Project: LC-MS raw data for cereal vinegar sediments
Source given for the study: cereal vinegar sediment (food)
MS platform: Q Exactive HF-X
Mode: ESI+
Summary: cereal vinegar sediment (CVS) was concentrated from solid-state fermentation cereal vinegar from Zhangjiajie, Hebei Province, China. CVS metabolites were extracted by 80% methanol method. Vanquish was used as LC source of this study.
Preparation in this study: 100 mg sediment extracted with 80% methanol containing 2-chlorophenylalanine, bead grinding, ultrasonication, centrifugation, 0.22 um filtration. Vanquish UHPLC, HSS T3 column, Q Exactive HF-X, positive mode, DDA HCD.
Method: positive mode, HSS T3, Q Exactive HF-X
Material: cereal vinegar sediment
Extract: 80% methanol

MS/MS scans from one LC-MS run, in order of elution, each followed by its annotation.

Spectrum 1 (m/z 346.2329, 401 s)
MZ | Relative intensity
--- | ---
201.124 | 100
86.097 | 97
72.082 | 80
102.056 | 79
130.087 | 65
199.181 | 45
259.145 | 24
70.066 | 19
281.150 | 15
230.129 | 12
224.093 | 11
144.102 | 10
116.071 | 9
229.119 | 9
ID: Ion C16H32N3O5+, likely [M+H]+ of C16H31N3O5; structure open. Estimated probability 0.99.

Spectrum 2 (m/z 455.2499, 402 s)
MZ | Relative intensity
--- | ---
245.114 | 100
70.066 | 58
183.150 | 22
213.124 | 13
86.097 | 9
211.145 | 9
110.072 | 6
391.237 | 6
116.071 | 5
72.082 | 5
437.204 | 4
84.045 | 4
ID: Ion C21H35N4O7+, likely [M+H]+ of C21H34N4O7; structure open. Class: Polypeptides. Estimated probability 0.97.

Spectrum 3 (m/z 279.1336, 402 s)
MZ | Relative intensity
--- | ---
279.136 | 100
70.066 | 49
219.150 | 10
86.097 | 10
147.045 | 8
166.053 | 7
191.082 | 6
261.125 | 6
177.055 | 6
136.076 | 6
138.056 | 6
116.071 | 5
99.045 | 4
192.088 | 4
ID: Ion formula probably C14H19N2O4+. Class: Carboxylic acids and derivatives. Estimated probability 0.81.

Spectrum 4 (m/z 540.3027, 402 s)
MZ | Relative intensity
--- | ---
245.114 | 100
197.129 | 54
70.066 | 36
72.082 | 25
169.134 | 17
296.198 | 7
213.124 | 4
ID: Ion C25H42N5O8+, likely [M+H]+ of C25H41N5O8; structure open. Estimated probability 0.99.
Ranked candidates for C25H41N5O8 [M+H]+: CC(C)C(N)C(=O)N1CCCC1C(=O)NC(C(=O)N1CCCC1C(=O)NC(CCC(=O)O)C(=O)O)C(C)C (in silico): 0.17; other: 0.83

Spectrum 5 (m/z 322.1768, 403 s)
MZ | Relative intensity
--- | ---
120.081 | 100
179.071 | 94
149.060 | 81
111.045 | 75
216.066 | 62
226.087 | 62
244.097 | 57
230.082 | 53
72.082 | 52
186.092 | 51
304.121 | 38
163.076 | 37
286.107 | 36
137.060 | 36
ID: Ion C16H24N3O4+, likely [M+H]+ of C16H23N3O4; structure open. Estimated probability 0.97.

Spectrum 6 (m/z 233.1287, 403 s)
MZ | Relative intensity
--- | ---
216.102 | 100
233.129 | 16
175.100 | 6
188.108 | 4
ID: Ion formula C13H17N2O2+; adduct and structure open. Estimated probability 0.93.

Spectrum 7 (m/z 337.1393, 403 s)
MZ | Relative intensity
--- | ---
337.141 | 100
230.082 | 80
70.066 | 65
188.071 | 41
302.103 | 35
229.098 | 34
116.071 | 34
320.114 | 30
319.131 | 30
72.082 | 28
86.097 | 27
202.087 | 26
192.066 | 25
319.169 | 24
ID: Ion formula probably C16H21N2O6+. Estimated probability 0.76.

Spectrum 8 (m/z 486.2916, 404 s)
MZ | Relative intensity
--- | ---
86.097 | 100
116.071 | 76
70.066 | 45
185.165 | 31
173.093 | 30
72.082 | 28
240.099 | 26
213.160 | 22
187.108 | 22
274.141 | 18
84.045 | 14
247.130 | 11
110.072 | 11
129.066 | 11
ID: Ion C22H40N5O7+, likely [M+H]+ of C22H39N5O7; structure open. Class: Polypeptides. Estimated probability 0.99.

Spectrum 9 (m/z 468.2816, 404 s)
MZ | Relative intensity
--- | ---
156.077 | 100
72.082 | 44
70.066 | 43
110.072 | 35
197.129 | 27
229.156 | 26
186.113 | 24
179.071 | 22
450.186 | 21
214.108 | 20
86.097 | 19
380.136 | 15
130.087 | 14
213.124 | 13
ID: Ion formula C22H38N5O6+; adduct and structure open. Another ion of the same compound would help confirm this. Estimated probability 0.93.

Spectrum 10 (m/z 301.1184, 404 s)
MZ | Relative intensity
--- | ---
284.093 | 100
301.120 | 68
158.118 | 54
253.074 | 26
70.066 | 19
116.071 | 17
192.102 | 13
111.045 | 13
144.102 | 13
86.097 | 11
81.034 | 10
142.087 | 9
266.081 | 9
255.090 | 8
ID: Ion formula probably C16H17N2O4+. Estimated probability 0.82.

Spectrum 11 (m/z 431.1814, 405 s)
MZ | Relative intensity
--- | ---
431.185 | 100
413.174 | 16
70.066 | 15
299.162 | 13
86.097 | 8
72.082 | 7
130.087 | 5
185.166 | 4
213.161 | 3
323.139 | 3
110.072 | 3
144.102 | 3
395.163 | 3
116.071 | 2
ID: Ion formula probably C22H27N2O7+. Estimated probability 0.72.

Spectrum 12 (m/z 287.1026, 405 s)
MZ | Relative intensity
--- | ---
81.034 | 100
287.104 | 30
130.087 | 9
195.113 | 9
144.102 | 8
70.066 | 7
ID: Ion formula probably C15H15N2O4+. Estimated probability 0.80.

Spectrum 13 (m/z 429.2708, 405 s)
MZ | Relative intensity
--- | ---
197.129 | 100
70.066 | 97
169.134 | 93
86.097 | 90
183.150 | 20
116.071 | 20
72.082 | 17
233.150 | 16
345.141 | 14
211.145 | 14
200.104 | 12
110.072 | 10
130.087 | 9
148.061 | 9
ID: Ion formula C20H37N4O6+; adduct and structure open. Class: Polypeptides. Estimated probability 0.99.

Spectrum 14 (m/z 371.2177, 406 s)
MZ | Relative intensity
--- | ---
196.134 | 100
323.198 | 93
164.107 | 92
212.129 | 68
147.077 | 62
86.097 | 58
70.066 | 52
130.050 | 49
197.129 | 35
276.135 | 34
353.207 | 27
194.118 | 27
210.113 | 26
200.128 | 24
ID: Ion formula C18H31N2O6+; adduct and structure open. Estimated probability 0.99.

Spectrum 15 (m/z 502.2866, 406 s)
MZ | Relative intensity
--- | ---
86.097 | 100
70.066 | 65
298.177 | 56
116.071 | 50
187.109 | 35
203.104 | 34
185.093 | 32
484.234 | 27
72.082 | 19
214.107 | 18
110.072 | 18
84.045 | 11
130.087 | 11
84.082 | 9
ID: Ion C22H40N5O8+, likely [M+H]+ of C22H39N5O8; structure open. Estimated probability 0.94.

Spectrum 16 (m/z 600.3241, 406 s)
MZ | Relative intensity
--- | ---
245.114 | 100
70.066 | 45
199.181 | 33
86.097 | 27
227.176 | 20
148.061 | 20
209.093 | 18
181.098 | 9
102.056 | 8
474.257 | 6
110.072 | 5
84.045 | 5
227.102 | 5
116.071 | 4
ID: Ion C27H46N5O10+, likely [M+H]+ of C27H45N5O10; structure open. Estimated probability 1.00.

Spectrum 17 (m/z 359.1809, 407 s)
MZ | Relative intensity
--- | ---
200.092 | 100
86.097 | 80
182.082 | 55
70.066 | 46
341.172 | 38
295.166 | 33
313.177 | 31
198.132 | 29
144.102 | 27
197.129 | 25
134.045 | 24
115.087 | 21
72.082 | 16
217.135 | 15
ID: Ion C16H27N2O7+, likely [M+H]+ of C16H26N2O7; structure open. Class: Carboxylic acids and derivatives. Estimated probability 0.98.

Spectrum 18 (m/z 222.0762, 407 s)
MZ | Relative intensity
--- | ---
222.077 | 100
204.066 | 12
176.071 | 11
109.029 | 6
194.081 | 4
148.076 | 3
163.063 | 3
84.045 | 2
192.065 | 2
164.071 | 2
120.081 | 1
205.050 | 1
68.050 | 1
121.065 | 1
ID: Ion formula C11H12NO4+; adduct and structure open. Estimated probability 1.00.

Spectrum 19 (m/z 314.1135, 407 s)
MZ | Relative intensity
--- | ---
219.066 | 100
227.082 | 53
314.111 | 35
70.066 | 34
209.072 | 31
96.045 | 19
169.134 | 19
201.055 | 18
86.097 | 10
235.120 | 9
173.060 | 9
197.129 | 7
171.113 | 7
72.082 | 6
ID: Ion formula probably C16H16N3O4+. Estimated probability 0.56.

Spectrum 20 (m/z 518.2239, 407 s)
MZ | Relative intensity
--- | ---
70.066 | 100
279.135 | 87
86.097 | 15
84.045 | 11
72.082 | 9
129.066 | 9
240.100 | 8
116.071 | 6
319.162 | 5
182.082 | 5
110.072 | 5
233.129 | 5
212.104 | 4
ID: Ion C24H32N5O8+, likely [M+H]+ of C24H31N5O8; structure open. Estimated probability 0.99.

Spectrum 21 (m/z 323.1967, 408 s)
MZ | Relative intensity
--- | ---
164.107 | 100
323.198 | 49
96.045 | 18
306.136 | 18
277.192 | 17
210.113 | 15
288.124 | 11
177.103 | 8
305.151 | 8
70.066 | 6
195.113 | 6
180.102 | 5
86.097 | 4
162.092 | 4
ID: Ion formula C17H27N2O4+; adduct and structure open. Class: Carboxylic acids and derivatives. Estimated probability 1.00.

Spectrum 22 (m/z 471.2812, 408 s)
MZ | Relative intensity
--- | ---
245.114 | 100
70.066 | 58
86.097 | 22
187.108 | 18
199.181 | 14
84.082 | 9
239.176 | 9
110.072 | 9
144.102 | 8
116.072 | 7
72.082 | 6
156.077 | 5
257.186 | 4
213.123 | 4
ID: Ion formula C22H39N4O7+; adduct and structure open. Class: Polypeptides. Estimated probability 1.00.

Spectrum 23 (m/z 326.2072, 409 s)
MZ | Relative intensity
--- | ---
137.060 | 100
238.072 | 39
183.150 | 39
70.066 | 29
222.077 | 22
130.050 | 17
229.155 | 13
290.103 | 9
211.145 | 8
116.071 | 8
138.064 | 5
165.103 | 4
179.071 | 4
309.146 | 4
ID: Ion C16H28N3O4+, likely [M+H]+ of C16H27N3O4; structure open. Estimated probability 1.00.

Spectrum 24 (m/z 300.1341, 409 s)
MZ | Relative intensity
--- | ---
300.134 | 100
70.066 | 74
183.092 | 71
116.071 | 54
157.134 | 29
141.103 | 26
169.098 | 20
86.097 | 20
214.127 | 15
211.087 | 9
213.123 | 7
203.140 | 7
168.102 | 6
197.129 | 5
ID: Ion formula probably C16H18N3O3+. Estimated probability 0.51.

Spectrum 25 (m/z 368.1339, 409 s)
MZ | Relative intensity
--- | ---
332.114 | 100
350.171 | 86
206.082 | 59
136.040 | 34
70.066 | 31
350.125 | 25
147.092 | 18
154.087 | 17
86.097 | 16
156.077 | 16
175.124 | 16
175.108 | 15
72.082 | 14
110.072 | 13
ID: Ion formula C17H22NO8+; adduct and structure open. Estimated probability 0.99.

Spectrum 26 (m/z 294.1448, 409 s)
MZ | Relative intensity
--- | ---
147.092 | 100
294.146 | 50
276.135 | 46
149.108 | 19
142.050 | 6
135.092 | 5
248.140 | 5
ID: Ion formula C14H20N3O4+; adduct and structure open. Estimated probability 0.98.

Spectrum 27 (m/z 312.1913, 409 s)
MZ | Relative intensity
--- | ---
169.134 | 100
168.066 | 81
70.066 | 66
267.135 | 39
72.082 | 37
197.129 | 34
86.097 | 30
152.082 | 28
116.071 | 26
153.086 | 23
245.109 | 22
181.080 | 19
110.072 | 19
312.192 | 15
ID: Ion C15H26N3O4+, likely [M+H]+ of C15H25N3O4; structure open. Estimated probability 0.94.

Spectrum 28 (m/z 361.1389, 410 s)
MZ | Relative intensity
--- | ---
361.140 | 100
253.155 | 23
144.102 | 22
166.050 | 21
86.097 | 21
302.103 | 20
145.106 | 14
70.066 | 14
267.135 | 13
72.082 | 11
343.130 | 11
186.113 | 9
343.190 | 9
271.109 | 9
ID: Formula only (level 4): ion C18H21N2O6+; adduct uncertain.

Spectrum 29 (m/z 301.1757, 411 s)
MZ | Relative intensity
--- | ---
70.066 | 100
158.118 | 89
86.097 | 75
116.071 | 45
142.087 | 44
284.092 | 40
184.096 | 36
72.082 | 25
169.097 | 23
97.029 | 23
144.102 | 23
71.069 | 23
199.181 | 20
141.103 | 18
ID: Ion C14H25N2O5+, likely [M+H]+ of C14H24N2O5; structure open. Class: Carboxylic acids and derivatives. Estimated probability 0.97.

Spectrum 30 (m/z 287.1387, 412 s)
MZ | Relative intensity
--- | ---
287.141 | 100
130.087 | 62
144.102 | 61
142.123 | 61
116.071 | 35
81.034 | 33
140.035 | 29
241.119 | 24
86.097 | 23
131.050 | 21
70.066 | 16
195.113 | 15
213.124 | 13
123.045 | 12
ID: Ion formula probably C16H19N2O3+. Estimated probability 0.81.
